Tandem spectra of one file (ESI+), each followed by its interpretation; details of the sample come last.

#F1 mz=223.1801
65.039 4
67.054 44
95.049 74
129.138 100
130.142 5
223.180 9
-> The ion is C13H23N2O+. Estimated probability 0.99. RT 2.0 min.
Peaks: 223.180 C13H23N2O+ (precursor); 129.138 C7H17N2+ loss of C6H6O; 95.049 C6H7O+; 67.054 C5H7+; 65.039 C5H5+

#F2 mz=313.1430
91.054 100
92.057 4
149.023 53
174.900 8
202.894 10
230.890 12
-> [M+H]+ of C19H20O4: Benzyl butyl phthalate, CCCCOC(=O)c1ccccc1C(=O)OCc1ccccc1, or an isomer much like it. Class: Benzene and substituted derivatives. Estimated probability 0.97. RT 0.4 min.
Peaks: 149.023 C8H5O3+; 91.054 C7H7+
Possible structures for C19H20O4 [M+H]+ (probability): Benzyl butyl phthalate, CCCCOC(=O)c1ccccc1C(=O)OCc1ccccc1 (0.47); something else (0.53)

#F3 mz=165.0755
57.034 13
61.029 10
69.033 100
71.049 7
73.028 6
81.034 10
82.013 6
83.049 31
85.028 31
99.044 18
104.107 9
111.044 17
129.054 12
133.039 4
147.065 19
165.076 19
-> The ion is C6H13O5+. Class: Organooxygen compounds. May be an in-source fragment. Estimated probability 1.00. RT 1.5 min.
Peaks: 165.076 C6H13O5+ (precursor); 147.065 C6H11O4+ loss of H2O; 129.054 C6H9O3+ loss of 2 H2O; 111.044 C6H7O2+ loss of 3 H2O; 99.044 C5H7O2+ loss of CH6O3; 85.028 C4H5O2+ loss of C2H8O3; 83.049 C5H7O+ loss of CH6O4; 81.034 C5H5O+ loss of CH8O4; 73.028 C3H5O2+ loss of C3H8O3; 71.049 C4H7O+ loss of C2H6O4; 69.033 C4H5O+ loss of C2H8O4; 61.029 C2H5O2+; 57.034 C3H5O+

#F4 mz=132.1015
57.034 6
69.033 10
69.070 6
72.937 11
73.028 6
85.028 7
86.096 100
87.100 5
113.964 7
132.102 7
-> Likely formula C6H13NO2 ([M+H]+, ion C6H14NO2+). Class: Carboxylic acids and derivatives. Estimated probability 0.95. RT 1.5 min.
Peaks: 132.102 C6H14NO2+ (precursor); 86.096 C5H12N+ loss of CH2O2; 73.028 C3H5O2+ loss of C3H9N; 69.070 C5H9+ loss of CH5NO2; 69.033 C4H5O+ loss of C2H9NO; 57.034 C3H5O+ loss of C3H9NO
Possible structures for C6H13NO2 [M+H]+ (probability): Leucine, CC(C)CC(N)C(=O)O (0.32); Isoleucine, CCC(C)C(N)C(=O)O (0.14); something else (0.54)

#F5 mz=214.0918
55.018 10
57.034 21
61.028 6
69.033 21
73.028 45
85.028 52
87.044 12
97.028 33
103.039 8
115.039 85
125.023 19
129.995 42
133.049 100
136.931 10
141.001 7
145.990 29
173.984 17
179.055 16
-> Likely formula C6H12O7 ([M+NH4]+, ion C6H16NO7+). Estimated probability 0.98. RT 1.7 min.
Peaks: 179.055 C6H11O6+ loss of H2O + NH3; 133.049 C5H9O4+ loss of CH7NO3; 125.023 C6H5O3+ loss of H11NO4; 115.039 C5H7O3+ loss of CH9NO4; 103.039 C4H7O3+; 97.028 C5H5O2+; 87.044 C4H7O2+; 85.028 C4H5O2+; 73.028 C3H5O2+; 69.033 C4H5O+; 61.028 C2H5O2+; 57.034 C3H5O+; 55.018 C3H3O+
Possible structures for C6H12O7 [M+NH4]+ (probability): Gluconic acid, O=C(O)C(O)C(O)C(O)C(O)CO (0.48); 1-(dioxiran-3-yl)pentane-1,2,3,4,5-pentol, OCC(O)C(O)C(O)C(O)C1OO1 (0.07); 2,3,4,4,5-pentahydroxyhexanoic acid, CC(O)C(O)(O)C(O)C(O)C(=O)O (0.06); 2,3,4,4,6-pentahydroxyhexanoic acid, O=C(O)C(O)C(O)C(O)(O)CCO (0.06); something else (0.33)

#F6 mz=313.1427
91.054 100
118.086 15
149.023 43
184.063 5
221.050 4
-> [M+H]+ of C19H20O4: Benzyl butyl phthalate, CCCCOC(=O)c1ccccc1C(=O)OCc1ccccc1, or an isomer much like it. Class: Benzene and substituted derivatives. Estimated probability 0.96. RT 1.3 min.
Peaks: 149.023 C8H5O3+; 91.054 C7H7+
Possible structures for C19H20O4 [M+H]+ (probability): Benzyl butyl phthalate, CCCCOC(=O)c1ccccc1C(=O)OCc1ccccc1 (0.47); something else (0.53)

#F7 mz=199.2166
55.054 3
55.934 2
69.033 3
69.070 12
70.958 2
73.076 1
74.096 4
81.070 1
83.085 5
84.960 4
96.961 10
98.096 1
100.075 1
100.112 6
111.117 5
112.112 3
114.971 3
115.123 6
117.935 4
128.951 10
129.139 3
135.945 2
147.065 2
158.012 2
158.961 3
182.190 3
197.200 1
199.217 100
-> Likely formula C12H26N2 ([M+H]+, ion C12H27N2+). Estimated probability 0.90. RT 1.7 min.
Peaks: 199.217 C12H27N2+ (precursor); 182.190 C12H24N+ loss of NH3; 129.139 C7H17N2+ loss of C5H10; 115.123 C6H15N2+ loss of C6H12; 112.112 C7H14N+ loss of C5H13N; 111.117 C8H15+ loss of C4H12N2; 100.112 C6H14N+ loss of C6H13N; 98.096 C6H12N+; 83.085 C6H11+; 81.070 C6H9+; 74.096 C4H12N+; 73.076 C3H9N2+; 69.070 C5H9+; 55.054 C4H7+

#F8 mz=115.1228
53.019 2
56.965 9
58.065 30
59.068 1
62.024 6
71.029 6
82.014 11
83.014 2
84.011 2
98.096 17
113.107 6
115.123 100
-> The ion is C6H15N2+. Estimated probability 1.00. RT 1.1 min.
Peaks: 115.123 C6H15N2+ (precursor); 98.096 C6H12N+ loss of NH3; 58.065 C3H8N+ loss of C3H7N

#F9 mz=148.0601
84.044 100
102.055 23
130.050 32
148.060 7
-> Level 2: glutamic acid | C5H9NO4 | [M+H]+ | NC(CCC(=O)O)C(=O)O. (Organic acids and derivatives > Carboxylic acids and derivatives). RT 1.4 min.
Peaks: 148.060 C5H10NO4+ (precursor); 130.050 C5H8NO3+ loss of H2O; 102.055 C4H8NO2+ loss of CH2O2; 84.044 C4H6NO+ loss of CH2O2 + H2O

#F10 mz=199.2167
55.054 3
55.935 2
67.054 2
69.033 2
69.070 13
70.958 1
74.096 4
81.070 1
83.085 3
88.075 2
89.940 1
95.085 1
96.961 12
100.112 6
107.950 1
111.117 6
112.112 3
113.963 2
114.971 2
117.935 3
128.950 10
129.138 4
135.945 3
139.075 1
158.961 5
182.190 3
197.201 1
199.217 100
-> Likely formula C12H26N2 ([M+H]+, ion C12H27N2+). Estimated probability 0.92. RT 1.9 min.
Peaks: 199.217 C12H27N2+ (precursor); 182.190 C12H24N+ loss of NH3; 129.138 C7H17N2+ loss of C5H10; 112.112 C7H14N+ loss of C5H13N; 111.117 C8H15+ loss of C4H12N2; 100.112 C6H14N+ loss of C6H13N; 95.085 C7H11+; 83.085 C6H11+; 81.070 C6H9+; 74.096 C4H12N+; 69.070 C5H9+; 67.054 C5H7+; 55.054 C4H7+

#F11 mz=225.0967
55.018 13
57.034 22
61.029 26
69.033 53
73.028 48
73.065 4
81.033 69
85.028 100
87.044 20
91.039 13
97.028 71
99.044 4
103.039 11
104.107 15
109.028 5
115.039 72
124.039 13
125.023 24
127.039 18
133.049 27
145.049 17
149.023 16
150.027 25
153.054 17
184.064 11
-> Likely formula C8H16O7 ([M+H]+, ion C8H17O7+). Estimated probability 0.96. RT 1.5 min.
Peaks: 153.054 C8H9O3+ loss of H8O4; 145.049 C6H9O4+ loss of C2H8O3; 133.049 C5H9O4+ loss of C3H8O3; 127.039 C6H7O3+ loss of C2H10O4; 125.023 C6H5O3+; 115.039 C5H7O3+; 109.028 C6H5O2+; 103.039 C4H7O3+; 99.044 C5H7O2+; 97.028 C5H5O2+; 91.039 C3H7O3+; 87.044 C4H7O2+; 85.028 C4H5O2+; 81.033 C5H5O+; 73.065 C4H9O+; 73.028 C3H5O2+; 69.033 C4H5O+; 61.029 C2H5O2+; 57.034 C3H5O+; 55.018 C3H3O+
Possible structures for C8H16O7 [M+H]+ (probability): ethyl (2R,3S,4R,5R)-2,3,4,5,6-pentahydroxyhexanoate, CCOC(=O)C(O)C(O)C(O)C(O)CO (in silico) (0.14); 3-ethylperoxy-2,4,5,6-tetrahydroxyhexanal, CCOOC(C(O)C=O)C(O)C(O)CO (0.03); CCOCC(O)C(O)C(O)C(O)C(=O)O (in silico) (0.03); something else (0.80)

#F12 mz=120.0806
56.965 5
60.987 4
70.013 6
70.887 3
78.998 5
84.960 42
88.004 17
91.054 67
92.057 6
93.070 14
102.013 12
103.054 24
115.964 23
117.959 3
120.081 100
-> The ion is C8H10N+. Estimated probability 0.99. RT 1.8 min.
Peaks: 120.081 C8H10N+ (precursor); 103.054 C8H7+ loss of NH3; 93.070 C7H9+ loss of HCN; 91.054 C7H7+ loss of CH3N

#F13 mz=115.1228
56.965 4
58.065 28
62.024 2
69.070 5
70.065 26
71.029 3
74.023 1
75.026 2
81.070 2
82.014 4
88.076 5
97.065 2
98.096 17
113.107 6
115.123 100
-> The ion is C6H15N2+. Estimated probability 1.00. RT 1.3 min.
Peaks: 115.123 C6H15N2+ (precursor); 98.096 C6H12N+ loss of NH3; 70.065 C4H8N+ loss of C2H7N; 69.070 C5H9+ loss of CH6N2; 58.065 C3H8N+ loss of C3H7N

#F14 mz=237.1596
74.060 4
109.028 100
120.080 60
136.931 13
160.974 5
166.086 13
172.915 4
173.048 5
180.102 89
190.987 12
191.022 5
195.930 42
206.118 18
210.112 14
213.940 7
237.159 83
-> Likely formula C13H20N2O2 ([M+H]+, ion C13H21N2O2+). Estimated probability 0.96. RT 1.7 min.
Peaks: 237.159 C13H21N2O2+ (precursor); 206.118 C12H16NO2+ loss of CH5N; 180.102 C10H14NO2+ loss of C3H7N; 166.086 C9H12NO2+ loss of C4H9N; 120.080 C8H10N+; 109.028 C6H5O2+; 74.060 C3H8NO+

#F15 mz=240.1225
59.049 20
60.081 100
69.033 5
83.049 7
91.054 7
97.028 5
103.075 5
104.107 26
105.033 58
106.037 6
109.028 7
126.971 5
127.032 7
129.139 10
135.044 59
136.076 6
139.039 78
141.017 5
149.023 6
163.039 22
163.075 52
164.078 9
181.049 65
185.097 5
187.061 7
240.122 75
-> The ion is C12H18NO4+. Class: Carboxylic acids and derivatives. Estimated probability 1.00. RT 1.6 min.
Peaks: 240.122 C12H18NO4+ (precursor); 181.049 C9H9O4+ loss of C3H9N; 163.075 C10H11O2+ loss of C2H7NO2; 163.039 C9H7O3+ loss of C3H11NO; 141.017 C6H5O4+ loss of C6H13N; 139.039 C7H7O3+; 136.076 C8H10NO+; 135.044 C8H7O2+; 109.028 C6H5O2+; 105.033 C7H5O+; 104.107 C5H14NO+; 103.075 C5H11O2+; 97.028 C5H5O2+; 91.054 C7H7+; 83.049 C5H7O+; 69.033 C4H5O+; 60.081 C3H10N+; 59.049 C3H7O+
Possible structures for C12H17NO4 [M]+ (probability): 3-(3,4-dihydroxyphenyl)-2-(trimethylazaniumyl)propanoate, C[N+](C)(C)C(Cc1ccc(O)c(O)c1)C(=O)[O-] (0.40); something else (0.60)

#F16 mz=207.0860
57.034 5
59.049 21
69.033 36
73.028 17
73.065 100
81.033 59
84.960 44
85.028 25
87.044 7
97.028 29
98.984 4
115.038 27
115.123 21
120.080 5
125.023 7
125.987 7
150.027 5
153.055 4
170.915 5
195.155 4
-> The ion is C8H15O6+. Estimated probability 1.00. RT 1.8 min.
Peaks: 153.055 C8H9O3+ loss of 3 H2O; 125.023 C6H5O3+ loss of C2H10O3; 115.038 C5H7O3+ loss of C3H8O3; 97.028 C5H5O2+; 87.044 C4H7O2+; 85.028 C4H5O2+; 81.033 C5H5O+; 73.065 C4H9O+; 73.028 C3H5O2+; 69.033 C4H5O+; 59.049 C3H7O+; 57.034 C3H5O+
Possible structures for C8H14O6 [M+H]+ (probability): ethyl 3,4,5-trihydroxyoxane-2-carboxylate, CCOC(=O)C1OCC(O)C(O)C1O (0.09); CCOC(=O)C(O)C1OCC(O)C1O (0.06); something else (0.85)

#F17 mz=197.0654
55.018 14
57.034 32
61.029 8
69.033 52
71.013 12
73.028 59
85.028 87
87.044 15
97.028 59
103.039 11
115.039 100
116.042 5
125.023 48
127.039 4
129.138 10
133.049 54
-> The ion is C6H13O7+. Class: Organooxygen compounds. Estimated probability 1.00. RT 1.5 min.
Peaks: 133.049 C5H9O4+ loss of CH2O2 + H2O; 125.023 C6H5O3+ loss of H8O4; 115.039 C5H7O3+ loss of CH6O4; 103.039 C4H7O3+ loss of C2H6O4; 97.028 C5H5O2+; 87.044 C4H7O2+; 85.028 C4H5O2+; 73.028 C3H5O2+; 71.013 C3H3O2+; 69.033 C4H5O+; 61.029 C2H5O2+; 57.034 C3H5O+; 55.018 C3H3O+

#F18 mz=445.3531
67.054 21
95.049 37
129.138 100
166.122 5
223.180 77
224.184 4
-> The ion is C26H45N4O2+. Estimated probability 0.98. RT 1.9 min.
Peaks: 223.180 C13H23N2O+; 166.122 C10H16NO+; 129.138 C7H17N2+; 95.049 C6H7O+; 67.054 C5H7+

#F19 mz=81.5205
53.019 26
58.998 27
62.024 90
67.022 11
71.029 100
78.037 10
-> No annotation. RT 1.2 min.

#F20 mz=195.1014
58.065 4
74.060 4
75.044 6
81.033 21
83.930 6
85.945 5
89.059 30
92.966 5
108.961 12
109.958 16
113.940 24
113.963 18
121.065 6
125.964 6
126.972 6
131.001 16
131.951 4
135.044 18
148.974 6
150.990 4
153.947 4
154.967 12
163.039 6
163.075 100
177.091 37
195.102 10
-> Likely formula C11H14O3 ([M+H]+, ion C11H15O3+). Estimated probability 0.91. RT 1.7 min.
Peaks: 195.102 C11H15O3+ (precursor); 177.091 C11H13O2+ loss of H2O; 163.075 C10H11O2+ loss of CH4O; 135.044 C8H7O2+ loss of C3H8O; 121.065 C8H9O+ loss of C3H6O2; 81.033 C5H5O+; 75.044 C3H7O2+

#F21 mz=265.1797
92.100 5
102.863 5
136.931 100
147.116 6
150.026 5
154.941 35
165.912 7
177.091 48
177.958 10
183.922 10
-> No annotation. RT 1.9 min.

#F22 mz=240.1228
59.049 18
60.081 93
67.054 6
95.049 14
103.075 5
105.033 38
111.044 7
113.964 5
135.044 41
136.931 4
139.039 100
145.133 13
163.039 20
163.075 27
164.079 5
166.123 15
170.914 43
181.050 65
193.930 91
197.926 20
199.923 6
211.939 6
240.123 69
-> The ion is C12H18NO4+. Class: Carboxylic acids and derivatives. Estimated probability 1.00. RT 1.9 min.
Peaks: 240.123 C12H18NO4+ (precursor); 181.050 C9H9O4+ loss of C3H9N; 166.123 C10H16NO+ loss of C2H2O3; 163.075 C10H11O2+ loss of C2H7NO2; 163.039 C9H7O3+ loss of C3H11NO; 139.039 C7H7O3+; 135.044 C8H7O2+; 111.044 C6H7O2+; 105.033 C7H5O+; 103.075 C5H11O2+; 95.049 C6H7O+; 67.054 C5H7+; 60.081 C3H10N+; 59.049 C3H7O+
Possible structures for C12H17NO4 [M]+ (probability): 3-(3,4-dihydroxyphenyl)-2-(trimethylazaniumyl)propanoate, C[N+](C)(C)C(Cc1ccc(O)c(O)c1)C(=O)[O-] (0.40); something else (0.60)

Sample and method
Organisms in the study include: Aspergillaceae sp., Meruliaceae sp.
Mass spectrometer: Q Exactive Plus
Preparation in this study: Swabs extracted in ethanol, dried and reconstituted in 5% acetonitrile/water with 0.1% formic acid; wood shavings (20 mg) extracted in 50/50 methanol/water overnight; reversed-phase LC-MS/MS on Q Exactive Plus.
Study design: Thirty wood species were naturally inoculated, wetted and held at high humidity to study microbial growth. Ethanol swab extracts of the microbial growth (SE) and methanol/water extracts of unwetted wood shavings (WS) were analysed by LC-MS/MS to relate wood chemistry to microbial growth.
This injection: material: surface swab of wetted wood coupon (microbial growth); method: reverse phase LC-MS/MS, Q Exactive Plus; extract: ethanol swab extract
Study: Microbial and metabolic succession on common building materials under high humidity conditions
Tags: metabolomics, built environment, wood
